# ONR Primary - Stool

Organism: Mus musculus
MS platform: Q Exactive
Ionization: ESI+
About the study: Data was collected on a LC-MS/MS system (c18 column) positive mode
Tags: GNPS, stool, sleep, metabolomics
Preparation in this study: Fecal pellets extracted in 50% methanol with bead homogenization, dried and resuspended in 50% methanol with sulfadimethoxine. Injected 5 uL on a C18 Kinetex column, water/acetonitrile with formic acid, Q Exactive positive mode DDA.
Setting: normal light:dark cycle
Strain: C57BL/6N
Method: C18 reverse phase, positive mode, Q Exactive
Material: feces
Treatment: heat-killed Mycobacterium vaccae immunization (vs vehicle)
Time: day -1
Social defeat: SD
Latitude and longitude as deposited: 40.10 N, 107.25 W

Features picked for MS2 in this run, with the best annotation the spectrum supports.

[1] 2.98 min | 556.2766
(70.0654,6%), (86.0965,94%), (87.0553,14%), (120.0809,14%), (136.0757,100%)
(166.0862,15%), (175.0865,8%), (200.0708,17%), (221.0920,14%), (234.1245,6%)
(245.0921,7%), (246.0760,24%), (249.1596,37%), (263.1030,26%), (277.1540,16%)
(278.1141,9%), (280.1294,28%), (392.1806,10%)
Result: Likely formula C28H37N5O7 ([M+H]+, ion C28H38N5O7+). Class: Polypeptides.
Ranked candidates for C28H37N5O7 [M+H]+: CCC(C)C(N)C(=O)NC(Cc1ccc(O)cc1)C(=O)NC(CC(N)=O)C(=O)NC(Cc1ccccc1)C(=O)O (in silico) (12%) | other (88%)
Peak assignments: 392.1806: C19H26N3O6+ | 280.1294: C13H18N3O4+ | 278.1141: C13H16N3O4+ | 277.1540: C15H21N2O3+ | 263.1030: C13H15N2O4+ | 249.1596: C14H21N2O2+ | 246.0760: C13H12NO4+ | 245.0921: C13H13N2O3+ | 234.1245: C12H16N3O2+ | 221.0920: C11H13N2O3+ | 200.0708: C12H10NO2+ | 175.0865: C10H11N2O+ | 166.0862: C9H12NO2+ | 136.0757: C8H10NO+ | 120.0809: C8H10N+ | 87.0553: C3H7N2O+ | 86.0965: C5H12N+ | 70.0654: C4H8N+

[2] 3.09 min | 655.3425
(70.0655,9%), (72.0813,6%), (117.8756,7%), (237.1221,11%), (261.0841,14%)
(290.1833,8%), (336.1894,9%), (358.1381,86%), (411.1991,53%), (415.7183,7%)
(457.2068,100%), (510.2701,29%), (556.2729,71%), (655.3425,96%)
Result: Likely formula C31H48N6O8 ([M+Na]+, ion C31H48N6NaO8+). Class: Polypeptides.
Peak assignments: 655.3425: C31H48N6NaO8+ precursor | 556.2729: C26H39N5NaO7+ | 336.1894: C15H27N3NaO4+ | 261.0841: C11H14N2NaO4+ | 237.1221: C10H15N5O2+• | 72.0813: C4H10N+ | 70.0655: C4H8N+

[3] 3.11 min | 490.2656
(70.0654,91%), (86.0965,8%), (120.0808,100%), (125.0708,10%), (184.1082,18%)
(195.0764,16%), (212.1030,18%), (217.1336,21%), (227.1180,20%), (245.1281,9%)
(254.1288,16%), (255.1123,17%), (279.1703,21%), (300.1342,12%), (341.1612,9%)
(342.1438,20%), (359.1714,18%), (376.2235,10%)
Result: Likely formula C24H35N5O6 ([M+H]+, ion C24H36N5O6+).
Ranked candidates for C24H35N5O6 [M+H]+: CC(C)CC(NC(=O)C(Cc1ccccc1)NC(=O)C1CCCN1C(=O)C(N)CC(N)=O)C(=O)O (in silico) (8%) | CCC(C)C(NC(=O)C(Cc1ccccc1)NC(=O)C1CCCN1C(=O)C(N)CC(N)=O)C(=O)O (in silico) (6%) | other (86%)
Peak assignments: 376.2235: C20H30N3O4+ | 359.1714: C18H23N4O4+ | 342.1438: C18H20N3O4+ | 341.1612: C18H21N4O3+ | 300.1342: C16H18N3O3+ | 279.1703: C15H23N2O3+ | 255.1123: C15H15N2O2+ | 254.1288: C15H16N3O+ | 245.1281: C14H17N2O2+ | 227.1180: C14H15N2O+ | 217.1336: C13H17N2O+ | 212.1030: C9H14N3O3+ | 195.0764: C9H11N2O3+ | 184.1082: C8H14N3O2+ | 125.0708: C6H9N2O+ | 120.0808: C8H10N+ | 86.0965: C5H12N+ | 70.0654: C4H8N+

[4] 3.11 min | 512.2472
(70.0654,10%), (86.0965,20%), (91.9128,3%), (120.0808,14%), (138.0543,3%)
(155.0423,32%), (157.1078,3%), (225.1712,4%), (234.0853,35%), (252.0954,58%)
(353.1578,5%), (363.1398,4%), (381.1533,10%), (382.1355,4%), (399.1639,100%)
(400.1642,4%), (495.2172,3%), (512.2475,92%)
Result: Likely formula C24H35N5O6 ([M+Na]+, ion C24H35N5NaO6+).
Ranked candidates for C24H35N5O6 [M+Na]+: CCC(C)C(NC(=O)C(Cc1ccccc1)NC(=O)C1CCCN1C(=O)C(N)CC(N)=O)C(=O)O (in silico) (12%) | other (88%)
Peak assignments: 512.2475: C24H35N5NaO6+ precursor | 399.1639: C18H24N4NaO5+ | 381.1533: C18H22N4NaO4+ | 353.1578: C17H22N4NaO3+ | 252.0954: C9H15N3NaO4+ | 234.0853: C9H13N3NaO3+ | 225.1712: C11H21N4O+ | 155.0423: C4H8N2NaO3+ | 120.0808: C8H10N+ | 86.0965: C5H12N+ | 70.0654: C4H8N+

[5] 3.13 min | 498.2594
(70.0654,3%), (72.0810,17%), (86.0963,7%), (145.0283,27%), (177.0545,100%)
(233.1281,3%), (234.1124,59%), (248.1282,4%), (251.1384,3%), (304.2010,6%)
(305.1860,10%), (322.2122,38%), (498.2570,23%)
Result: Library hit: Di-feruloyl-spermidine; C27H35N3O6; [M+H]+; c1cc(O)c(OC)cc1C=CC(=O)NCCCNCCCCNC(=O)C=Cc1ccc(O)c(OC)c1. Compound class: Benzenoids > Phenols.
Peak assignments: 498.2570: C27H36N3O6+ precursor | 322.2122: C17H28N3O3+ | 305.1860: C17H25N2O3+ | 234.1124: C13H16NO3+ from *CCCNC(=O)C=Cc1ccc(O)c(OC)c1 | 177.0545: C10H9O3+ feruloyl acylium | 145.0283: C9H5O2+

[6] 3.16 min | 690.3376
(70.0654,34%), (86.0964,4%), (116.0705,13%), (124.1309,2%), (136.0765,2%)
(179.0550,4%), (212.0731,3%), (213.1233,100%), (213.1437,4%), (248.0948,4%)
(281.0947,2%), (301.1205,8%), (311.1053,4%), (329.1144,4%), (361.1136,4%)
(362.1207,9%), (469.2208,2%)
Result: Ion formula C30H52N5O11S+; adduct and structure open.
Peak assignments: 213.1233: C10H17N2O3+ | 116.0705: C5H10NO2+ | 70.0654: C4H8N+

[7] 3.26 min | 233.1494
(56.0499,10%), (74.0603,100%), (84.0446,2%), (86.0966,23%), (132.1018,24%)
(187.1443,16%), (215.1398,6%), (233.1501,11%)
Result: Ion formula C10H21N2O4+; adduct and structure open. Class: Carboxylic acids and derivatives.
Peak assignments: 233.1501: C10H21N2O4+ precursor | 215.1398: C10H19N2O3+ | 187.1443: C9H19N2O2+ | 132.1018: C6H14NO2+ | 86.0966: C5H12N+ | 74.0603: C3H8NO+ | 56.0499: C3H6N+

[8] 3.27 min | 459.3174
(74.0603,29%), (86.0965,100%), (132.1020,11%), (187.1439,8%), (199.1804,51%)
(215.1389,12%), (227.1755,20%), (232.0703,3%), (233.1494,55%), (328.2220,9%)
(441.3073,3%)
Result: Likely formula C22H42N4O6 ([M+H]+, ion C22H43N4O6+). Class: Polypeptides.
Peak assignments: 328.2220: C16H30N3O4+ | 233.1494: C10H21N2O4+ | 227.1755: C12H23N2O2+ | 215.1389: C10H19N2O3+ | 199.1804: C11H23N2O+ | 187.1439: C9H19N2O2+ | 132.1020: C6H14NO2+ | 86.0965: C5H12N+ | 74.0603: C3H8NO+
